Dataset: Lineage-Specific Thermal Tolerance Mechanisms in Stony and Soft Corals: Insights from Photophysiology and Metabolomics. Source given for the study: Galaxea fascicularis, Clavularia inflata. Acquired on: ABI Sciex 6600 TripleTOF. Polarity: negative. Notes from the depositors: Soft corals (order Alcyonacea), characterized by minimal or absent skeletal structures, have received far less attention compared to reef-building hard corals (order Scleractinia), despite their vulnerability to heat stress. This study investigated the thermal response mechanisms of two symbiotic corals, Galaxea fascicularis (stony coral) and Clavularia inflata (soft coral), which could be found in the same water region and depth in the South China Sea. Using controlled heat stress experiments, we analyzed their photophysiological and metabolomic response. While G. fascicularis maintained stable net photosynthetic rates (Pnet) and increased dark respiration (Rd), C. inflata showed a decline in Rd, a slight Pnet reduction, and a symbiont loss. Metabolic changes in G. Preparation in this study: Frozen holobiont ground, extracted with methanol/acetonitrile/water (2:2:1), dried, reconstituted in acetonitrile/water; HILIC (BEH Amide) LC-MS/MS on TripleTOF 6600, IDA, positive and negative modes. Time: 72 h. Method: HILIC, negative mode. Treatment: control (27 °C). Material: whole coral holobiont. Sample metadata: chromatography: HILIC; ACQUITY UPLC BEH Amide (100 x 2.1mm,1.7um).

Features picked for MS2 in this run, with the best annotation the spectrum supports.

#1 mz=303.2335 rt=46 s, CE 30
MZ 59.013; ab 628; ann C2H3O2- | MZ 71.014; ab 38; ann C3H3O2- | MZ 87.007; ab 341 | MZ 163.075; ab 33; ann C10H11O2- | MZ 177.092; ab 47; ann C11H13O2- | MZ 231.210; ab 116; ann C17H27- | MZ 259.240; ab 134; ann C19H31- | MZ 285.217; ab 51 | MZ 301.217; ab 26 | MZ 303.233; ab 999; ann precursor
Result: Ion formula C20H31O2-; adduct and structure open. Likely class: Fatty Acyls. May be an in-source fragment.

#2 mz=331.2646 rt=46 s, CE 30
MZ 59.014; ab 60; ann C2H3O2- | MZ 71.013; ab 5; ann C3H3O2- | MZ 83.050; ab 6; ann C5H7O- | MZ 233.228; ab 8; ann C17H29- | MZ 259.241; ab 15; ann C19H31- | MZ 287.274; ab 51; ann C21H35- | MZ 313.251; ab 23; ann C22H33O- | MZ 329.243; ab 11 | MZ 331.263; ab 999; ann precursor
Result: Ion formula C22H35O2-; adduct and structure open. Likely class: Fatty Acyls.

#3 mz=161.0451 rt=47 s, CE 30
MZ 41.003; ab 110; ann C2HO- | MZ 57.035; ab 999; ann C3H5O- | MZ 59.014; ab 189; ann C2H3O2- | MZ 66.000; ab 67 | MZ 69.036; ab 80; ann C4H5O- | MZ 71.014; ab 58; ann C3H3O2- | MZ 97.028; ab 81; ann C5H5O2- | MZ 103.005; ab 69; ann C3H3O4- | MZ 133.040; ab 197 | MZ 161.045; ab 130; ann precursor
Result: Ion formula C6H9O5-; adduct and structure open. May be an in-source fragment.

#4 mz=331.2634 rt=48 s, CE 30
MZ 59.014; ab 66; ann C2H3O2- | MZ 83.050; ab 7; ann C5H7O- | MZ 181.122; ab 6; ann C11H17O2- | MZ 233.223; ab 6 | MZ 259.239; ab 12 | MZ 287.273; ab 54; ann C21H35- | MZ 313.253; ab 24; ann C22H33O- | MZ 329.250; ab 11 | MZ 331.264; ab 999; ann precursor
Result: Ion formula C22H35O2-; adduct and structure open. Likely class: Fatty Acyls.

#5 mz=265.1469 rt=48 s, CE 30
MZ 41.999; ab 26 | MZ 45.999; ab 12 | MZ 61.988; ab 121 | MZ 66.000; ab 38 | MZ 78.920; ab 40 | MZ 79.957; ab 26 | MZ 96.959; ab 999; ann HO4S- | MZ 139.055; ab 30 | MZ 139.066; ab 13 | MZ 265.148; ab 380; ann precursor
Result: Ion formula C12H25O4S-; adduct and structure open. Likely class: Organic sulfuric acids and derivatives.

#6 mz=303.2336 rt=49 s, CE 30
MZ 59.014; ab 585; ann C2H3O2- | MZ 71.013; ab 25; ann C3H3O2- | MZ 87.008; ab 44 | MZ 177.089; ab 27 | MZ 205.196; ab 32; ann C15H25- | MZ 231.208; ab 126 | MZ 249.076; ab 34 | MZ 259.242; ab 114; ann C19H31- | MZ 285.225; ab 51; ann C20H29O- | MZ 303.233; ab 999; ann precursor
Result: Ion C20H31O2-, likely [M-H]- of C20H32O2; structure open. Likely class: Fatty Acyls.

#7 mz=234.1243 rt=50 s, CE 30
MZ 52.021; ab 80; ann C3H2N- | MZ 66.001; ab 83 | MZ 82.065; ab 798; ann C5H8N- | MZ 118.028; ab 69; ann C7H4NO- | MZ 124.036; ab 237 | MZ 126.057; ab 89; ann C6H8NO2- | MZ 161.071; ab 160; ann C9H9N2O- | MZ 179.076; ab 63 | MZ 187.995; ab 65 | MZ 207.115; ab 999; ann C11H15N2O2-
Result: C12H16N3O2- fits the precursor and fragments; [M-H]- of C12H17N3O2. Structure not assigned.

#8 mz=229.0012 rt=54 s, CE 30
MZ 59.015; ab 33 | MZ 79.958; ab 30 | MZ 80.918; ab 34 | MZ 80.963; ab 19 | MZ 96.959; ab 999; ann HO4S- | MZ 110.973; ab 21 | MZ 138.971; ab 183; ann C2H3O5S- | MZ 229.001; ab 35; ann precursor
Result: Ion C5H9O8S-, likely [M-H]- of C5H10O8S; structure open.
Possible structures for C5H10O8S [M-H]- (probability): O=S(=O)(O)OCC1OC(O)C(O)C1O 0.29; O=C(CO)C(O)C(O)COS(=O)(=O)O (in silico) 0.08; O=S(=O)(O)OC1OC(CO)C(O)C1O 0.04; not listed 0.59

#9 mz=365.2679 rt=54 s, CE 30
MZ 78.920; ab 12 | MZ 80.916; ab 52 | MZ 303.269; ab 15 | MZ 329.248; ab 12 | MZ 347.259; ab 999; ann C22H35O3- | MZ 365.269; ab 133; ann precursor
Result: Ion C22H37O4-, likely [M-H]- of C22H38O4; structure open.
Possible structures for C22H38O4 [M-H]- (probability): CCCCC(C)(C)C=CCC1C(O)CC(=O)C1CCCCCCC(=O)O 0.12; 8,13-dimethylicosa-8,12-dienedioic acid, CC(=CCCC=C(C)CCCCCCC(=O)O)CCCCCCC(=O)O 0.05; not listed 0.83

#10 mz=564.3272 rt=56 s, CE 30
MZ 78.958; ab 9; ann O3P- | MZ 152.993; ab 15 | MZ 403.265; ab 32 | MZ 421.273; ab 82; ann C21H42O6P- | MZ 449.310; ab 6 | MZ 562.545; ab 6 | MZ 564.331; ab 999; ann precursor
Result: Ion C27H51NO9P-, likely [M-H]- of C27H52NO9P; structure open.

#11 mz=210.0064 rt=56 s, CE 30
MZ 42.000; ab 386; ann CNO- | MZ 78.988; ab 31 | MZ 79.958; ab 999 | MZ 80.966; ab 350; ann HO3S- | MZ 86.027; ab 13 | MZ 94.982; ab 38 | MZ 102.019; ab 16 | MZ 106.981; ab 251; ann C2H3O3S- | MZ 108.995; ab 16 | MZ 149.988; ab 457; ann C3H4NO4S-
Result: Ion formula C5H8NO6S-; adduct and structure open. Likely class: Carboxylic acids and derivatives.

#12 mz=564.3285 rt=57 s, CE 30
MZ 78.959; ab 5; ann O3P- | MZ 152.994; ab 13 | MZ 267.278; ab 5 | MZ 403.254; ab 27 | MZ 421.269; ab 124; ann C21H42O6P- | MZ 562.536; ab 10 | MZ 564.330; ab 999; ann precursor
Result: Ion C27H51NO9P-, likely [M-H]- of C27H52NO9P; structure open.

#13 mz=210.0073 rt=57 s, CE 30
MZ 41.999; ab 624; ann CNO- | MZ 79.958; ab 999 | MZ 80.915; ab 36 | MZ 80.964; ab 693; ann HO3S- | MZ 94.981; ab 36 | MZ 102.021; ab 33 | MZ 106.981; ab 291; ann C2H3O3S- | MZ 108.994; ab 53 | MZ 149.987; ab 763; ann C3H4NO4S- | MZ 210.004; ab 141
Result: Ion formula C5H8NO6S-; adduct and structure open. Likely class: Carboxylic acids and derivatives.

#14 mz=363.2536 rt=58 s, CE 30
MZ 78.919; ab 480 | MZ 97.028; ab 320; ann C5H5O2- | MZ 155.107; ab 228; ann C9H15O2- | MZ 169.123; ab 214; ann C10H17O2- | MZ 179.146; ab 430; ann C12H19O- | MZ 183.102; ab 766; ann C10H15O3- | MZ 197.120; ab 999; ann C11H17O3- | MZ 223.134; ab 246; ann C13H19O3- | MZ 345.248; ab 312 | MZ 363.257; ab 259; ann precursor
Result: Ion C22H35O4-, likely [M-H]- of C22H36O4; structure open.

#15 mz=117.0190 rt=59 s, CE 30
MZ 41.005; ab 196; ann C2HO- | MZ 43.021; ab 999; ann C2H3O- | MZ 45.036; ab 321; ann C2H5O- | MZ 83.935; ab 15 | MZ 99.928; ab 942
Result: Ion C4H5O4-, likely [M-H]- of C4H6O4; structure open.
Possible structures for C4H6O4 [M-H]- (probability): 2-ethoxy-2-oxoacetic acid, CCOC(=O)C(=O)O 0.36; not listed 0.64

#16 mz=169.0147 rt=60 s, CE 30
MZ 41.004; ab 220; ann C2HO- | MZ 41.042; ab 42 | MZ 53.042; ab 95 | MZ 69.036; ab 530; ann C4H5O- | MZ 80.918; ab 647 | MZ 97.030; ab 999; ann C5H5O2- | MZ 125.025; ab 256; ann C6H5O3- | MZ 125.062; ab 256
Result: Ion C7H5O5-, likely [M-H]- of C7H6O5; structure open.

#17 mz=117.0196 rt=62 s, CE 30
MZ 41.005; ab 182; ann C2HO- | MZ 43.021; ab 999; ann C2H3O- | MZ 45.036; ab 268; ann C2H5O- | MZ 99.927; ab 412
Result: Ion C4H5O4-, likely [M-H]- of C4H6O4; structure open.
Possible structures for C4H6O4 [M-H]- (probability): 2-ethoxy-2-oxoacetic acid, CCOC(=O)C(=O)O 0.36; not listed 0.64

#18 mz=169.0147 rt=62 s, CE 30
MZ 41.003; ab 136; ann C2HO- | MZ 51.024; ab 46; ann C4H3- | MZ 53.039; ab 132; ann C4H5- | MZ 67.021; ab 78; ann C4H3O- | MZ 69.036; ab 651; ann C4H5O- | MZ 80.915; ab 57 | MZ 97.028; ab 999; ann C5H5O2- | MZ 123.043; ab 47 | MZ 125.028; ab 214 | MZ 125.060; ab 238
Result: Ion C7H5O5-, likely [M-H]- of C7H6O5; structure open.

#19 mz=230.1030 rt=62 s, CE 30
MZ 43.021; ab 135 | MZ 45.036; ab 352; ann C2H5O- | MZ 59.014; ab 144; ann C2H3O2- | MZ 66.036; ab 152; ann C4H4N- | MZ 82.029; ab 119; ann C4H4NO- | MZ 82.066; ab 999; ann C5H8N- | MZ 96.961; ab 517 | MZ 143.036; ab 90; ann C6H7O4- | MZ 150.058; ab 276 | MZ 156.071; ab 211
Result: Ion C10H16NO5-, likely [M-H]- of C10H17NO5; structure open. Likely class: Carboxylic acids and derivatives.
Possible structures for C10H17NO5 [M-H]- (probability): CCOC(=O)C(=O)NC(CC(C)C)C(=O)O (in silico) 0.19; not listed 0.81

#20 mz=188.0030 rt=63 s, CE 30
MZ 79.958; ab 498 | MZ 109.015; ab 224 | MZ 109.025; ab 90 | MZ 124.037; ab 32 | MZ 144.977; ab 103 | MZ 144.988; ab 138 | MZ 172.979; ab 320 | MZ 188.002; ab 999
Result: Ion C6H6NO4S-, likely [M-H]- of C6H7NO4S; structure open.
Possible structures for C6H7NO4S [M-H]- (probability): 5-methoxypyridine-3-sulfonic acid, COc1cncc(S(=O)(=O)O)c1 0.22; 6-methoxypyridine-3-sulfonic acid, COc1ccc(S(=O)(=O)O)cn1 0.17; not listed 0.61

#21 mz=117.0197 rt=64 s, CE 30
MZ 41.004; ab 173; ann C2HO- | MZ 43.020; ab 999; ann C2H3O- | MZ 45.035; ab 280; ann C2H5O- | MZ 99.926; ab 440
Result: Ion C4H5O4-, likely [M-H]- of C4H6O4; structure open.
Possible structures for C4H6O4 [M-H]- (probability): 2-ethoxy-2-oxoacetic acid, CCOC(=O)C(=O)O 0.36; not listed 0.64

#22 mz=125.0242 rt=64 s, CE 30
MZ 41.004; ab 834; ann C2HO- | MZ 67.018; ab 999; ann C4H3O- | MZ 69.033; ab 406; ann C4H5O- | MZ 79.959; ab 291 | MZ 81.952; ab 958
Result: Ion C6H5O3-, likely [M-H]- of C6H6O3; structure open.
Possible structures for C6H6O3 [M-H]- (probability): 5-Hydroxymethyl-2-furancarboxaldehyde, O=Cc1ccc(CO)o1 0.45; 3-hydroxy-4-methylfuran-2-carbaldehyde, Cc1coc(C=O)c1O 0.07; Pyrogallol, Oc1cccc(O)c1O 0.06; O=Cc1cc(CO)co1 0.06; oxepine-3,5-dione, O=C1C=COCC(=O)C1 0.06; not listed 0.30

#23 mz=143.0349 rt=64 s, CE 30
MZ 41.003; ab 868; ann C2HO- | MZ 43.020; ab 999; ann C2H3O- | MZ 44.999; ab 210; ann CHO2- | MZ 51.023; ab 131; ann C4H3- | MZ 55.019; ab 171; ann C3H3O- | MZ 59.014; ab 162; ann C2H3O2- | MZ 69.035; ab 134; ann C4H5O- | MZ 71.014; ab 278; ann C3H3O2- | MZ 79.017; ab 125 | MZ 80.916; ab 232
Result: Ion formula C6H7O4-; adduct and structure open.

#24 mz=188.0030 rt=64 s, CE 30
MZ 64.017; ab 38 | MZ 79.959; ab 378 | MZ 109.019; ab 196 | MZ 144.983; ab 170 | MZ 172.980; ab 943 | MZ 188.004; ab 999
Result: Ion C6H6NO4S-, likely [M-H]- of C6H7NO4S; structure open.
Possible structures for C6H7NO4S [M-H]- (probability): 5-methoxypyridine-3-sulfonic acid, COc1cncc(S(=O)(=O)O)c1 0.22; 6-methoxypyridine-3-sulfonic acid, COc1ccc(S(=O)(=O)O)cn1 0.17; not listed 0.61

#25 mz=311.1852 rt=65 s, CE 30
MZ 61.987; ab 47 | MZ 164.036; ab 85 | MZ 183.011; ab 60 | MZ 193.162; ab 31 | MZ 223.207; ab 55; ann C15H27O- | MZ 249.181; ab 82 | MZ 249.206; ab 35 | MZ 267.194; ab 999; ann C16H27O3- | MZ 275.165; ab 172; ann C17H23O3- | MZ 293.176; ab 380; ann C17H25O4-
Result: Ion C17H27O5-, likely [M-H]- of C17H28O5; structure open.
Possible structures for C17H28O5 [M-H]- (probability): 11-(2-hydroxy-3,4-dimethyl-5-oxofuran-2-yl)undecanoic acid, CC1=C(C)C(O)(CCCCCCCCCCC(=O)O)OC1=O 0.35; not listed 0.65

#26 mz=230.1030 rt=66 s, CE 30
MZ 43.020; ab 351; ann C2H3O- | MZ 45.002; ab 211 | MZ 45.036; ab 233; ann C2H5O- | MZ 59.014; ab 387; ann C2H3O2- | MZ 71.014; ab 239; ann C3H3O2- | MZ 82.029; ab 228; ann C4H4NO- | MZ 82.066; ab 999; ann C5H8N- | MZ 84.084; ab 231 | MZ 97.033; ab 248 | MZ 113.061; ab 268; ann C6H9O2-
Result: Ion C10H16NO5-, likely [M-H]- of C10H17NO5; structure open. Likely class: Carboxylic acids and derivatives.
Possible structures for C10H17NO5 [M-H]- (probability): CCOC(=O)C(=O)NC(CC(C)C)C(=O)O (in silico) 0.19; not listed 0.81

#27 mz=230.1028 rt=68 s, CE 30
MZ 42.000; ab 122; ann CNO- | MZ 43.020; ab 210; ann C2H3O- | MZ 45.035; ab 267; ann C2H5O- | MZ 66.035; ab 189; ann C4H4N- | MZ 71.016; ab 112 | MZ 82.031; ab 160; ann C4H4NO- | MZ 82.065; ab 999; ann C5H8N- | MZ 84.081; ab 192; ann C5H10N- | MZ 85.031; ab 102; ann C4H5O2- | MZ 113.061; ab 117; ann C6H9O2-
Result: Ion formula C10H16NO5-; adduct and structure open. Likely class: Carboxylic acids and derivatives.

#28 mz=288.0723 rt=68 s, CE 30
MZ 43.020; ab 125; ann C2H3O- | MZ 45.035; ab 999; ann C2H5O- | MZ 54.038; ab 25 | MZ 59.015; ab 32 | MZ 89.023; ab 307; ann C3H5O3- | MZ 97.029; ab 33 | MZ 99.928; ab 17 | MZ 117.021; ab 100 | MZ 125.020; ab 12 | MZ 126.028; ab 14
Result: Ion formula probably C11H14NO8-.

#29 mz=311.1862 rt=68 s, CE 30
MZ 45.037; ab 14 | MZ 96.954; ab 16 | MZ 96.962; ab 16 | MZ 171.104; ab 14 | MZ 223.210; ab 76 | MZ 249.183; ab 106; ann C16H25O2- | MZ 267.197; ab 999; ann C16H27O3- | MZ 275.159; ab 36 | MZ 293.176; ab 263; ann C17H25O4- | MZ 293.218; ab 28
Result: Ion C17H27O5-, likely [M-H]- of C17H28O5; structure open.
Possible structures for C17H28O5 [M-H]- (probability): 11-(2-hydroxy-3,4-dimethyl-5-oxofuran-2-yl)undecanoic acid, CC1=C(C)C(O)(CCCCCCCCCCC(=O)O)OC1=O 0.35; not listed 0.65

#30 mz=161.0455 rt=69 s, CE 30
MZ 41.003; ab 179; ann C2HO- | MZ 43.022; ab 69 | MZ 57.035; ab 999; ann C3H5O- | MZ 59.014; ab 229; ann C2H3O2- | MZ 61.989; ab 138 | MZ 69.036; ab 255; ann C4H5O- | MZ 71.015; ab 111; ann C3H3O2- | MZ 97.030; ab 112; ann C5H5O2- | MZ 116.927; ab 133 | MZ 161.043; ab 211
Result: Ion formula C6H9O5-; adduct and structure open.

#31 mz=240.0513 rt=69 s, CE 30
MZ 40.020; ab 146; ann C2H2N- | MZ 65.998; ab 150; ann C3NO- | MZ 67.018; ab 249; ann C4H3O- | MZ 71.014; ab 306; ann C3H3O2- | MZ 97.029; ab 688; ann C5H5O2- | MZ 111.046; ab 249; ann C6H7O2- | MZ 124.041; ab 999; ann C6H6NO2- | MZ 139.039; ab 457; ann C7H7O3- | MZ 148.040; ab 891; ann C8H6NO2- | MZ 196.060; ab 338; ann C9H10NO4-
Result: Ion formula C10H10NO6-; adduct and structure open.

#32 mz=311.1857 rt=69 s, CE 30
MZ 112.035; ab 17 | MZ 139.112; ab 12 | MZ 171.102; ab 39 | MZ 183.010; ab 20 | MZ 223.209; ab 15 | MZ 249.188; ab 96; ann C16H25O2- | MZ 267.196; ab 999; ann C16H27O3- | MZ 275.164; ab 136; ann C17H23O3- | MZ 293.173; ab 247; ann C17H25O4- | MZ 293.208; ab 14
Result: Ion formula C17H27O5-; adduct and structure open.

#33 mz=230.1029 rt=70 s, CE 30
MZ 41.999; ab 54; ann CNO- | MZ 43.019; ab 181; ann C2H3O- | MZ 45.035; ab 254; ann C2H5O- | MZ 59.012; ab 60; ann C2H3O2- | MZ 66.035; ab 77; ann C4H4N- | MZ 82.029; ab 70; ann C4H4NO- | MZ 82.066; ab 999; ann C5H8N- | MZ 84.081; ab 91; ann C5H10N- | MZ 140.069; ab 52 | MZ 150.055; ab 47; ann C8H8NO2-
Result: Ion C10H16NO5-, likely [M-H]- of C10H17NO5; structure open. Likely class: Carboxylic acids and derivatives.
Possible structures for C10H17NO5 [M-H]- (probability): CCOC(=O)C(=O)NC(CC(C)C)C(=O)O (in silico) 0.19; not listed 0.81

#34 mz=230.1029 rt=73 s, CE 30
MZ 42.000; ab 52; ann CNO- | MZ 43.020; ab 143; ann C2H3O- | MZ 45.035; ab 162; ann C2H5O- | MZ 59.014; ab 79; ann C2H3O2- | MZ 66.036; ab 80; ann C4H4N- | MZ 82.030; ab 65; ann C4H4NO- | MZ 82.066; ab 999; ann C5H8N- | MZ 84.083; ab 78; ann C5H10N- | MZ 85.030; ab 58; ann C4H5O2- | MZ 113.068; ab 104
Result: Ion formula C10H16NO5-; adduct and structure open. Likely class: Carboxylic acids and derivatives.

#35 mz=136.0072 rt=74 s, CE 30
MZ 66.003; ab 75 | MZ 79.959; ab 999 | MZ 80.965; ab 576; ann HO3S- | MZ 109.942; ab 340 | MZ 109.950; ab 73
Result: Ion C3H6NO3S-, likely [M-H]- of C3H7NO3S; structure open.
Possible structures for C3H7NO3S [M-H]- (probability): 3-iminopropane-1-sulfonic acid, N=CCCS(=O)(=O)O 0.21; 1-aminocyclopropane-1-sulfonic acid, NC1(S(=O)(=O)O)CC1 0.14; 1-aminoprop-2-ene-1-sulfonic acid, C=CC(N)S(=O)(=O)O 0.05; not listed 0.60

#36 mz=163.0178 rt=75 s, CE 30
MZ 61.990; ab 16 | MZ 79.959; ab 335 | MZ 80.965; ab 999; ann HO3S- | MZ 136.008; ab 329; ann C3H6NO3S-
Result: Ion C4H7N2O3S-, likely [M-H]- of C4H8N2O3S; structure open.
Possible structures for C4H8N2O3S [M-H]- (probability): 2-(cyanomethylamino)ethanesulfonic acid, N#CCNCCS(=O)(=O)O 0.24; N#CC(N)CCS(=O)(=O)O (in silico) 0.04; not listed 0.72

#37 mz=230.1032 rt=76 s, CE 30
MZ 42.000; ab 34 | MZ 43.020; ab 70; ann C2H3O- | MZ 45.036; ab 122; ann C2H5O- | MZ 82.031; ab 57; ann C4H4NO- | MZ 82.065; ab 999; ann C5H8N- | MZ 83.014; ab 33 | MZ 84.081; ab 67; ann C5H10N- | MZ 112.078; ab 47; ann C6H10NO- | MZ 123.047; ab 35 | MZ 150.053; ab 51
Result: Ion C10H16NO5-, likely [M-H]- of C10H17NO5; structure open. Likely class: Carboxylic acids and derivatives.
Possible structures for C10H17NO5 [M-H]- (probability): CCOC(=O)C(=O)NC(CC(C)C)C(=O)O (in silico) 0.19; not listed 0.81

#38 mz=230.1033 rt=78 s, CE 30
MZ 42.001; ab 96 | MZ 43.021; ab 115; ann C2H3O- | MZ 45.035; ab 126; ann C2H5O- | MZ 59.016; ab 90 | MZ 66.035; ab 157; ann C4H4N- | MZ 82.028; ab 67 | MZ 82.067; ab 999; ann C5H8N- | MZ 84.085; ab 89 | MZ 97.029; ab 35 | MZ 150.057; ab 38
Result: Ion C10H16NO5-, likely [M-H]- of C10H17NO5; structure open. Likely class: Carboxylic acids and derivatives.
Possible structures for C10H17NO5 [M-H]- (probability): CCOC(=O)C(=O)NC(CC(C)C)C(=O)O (in silico) 0.19; not listed 0.81
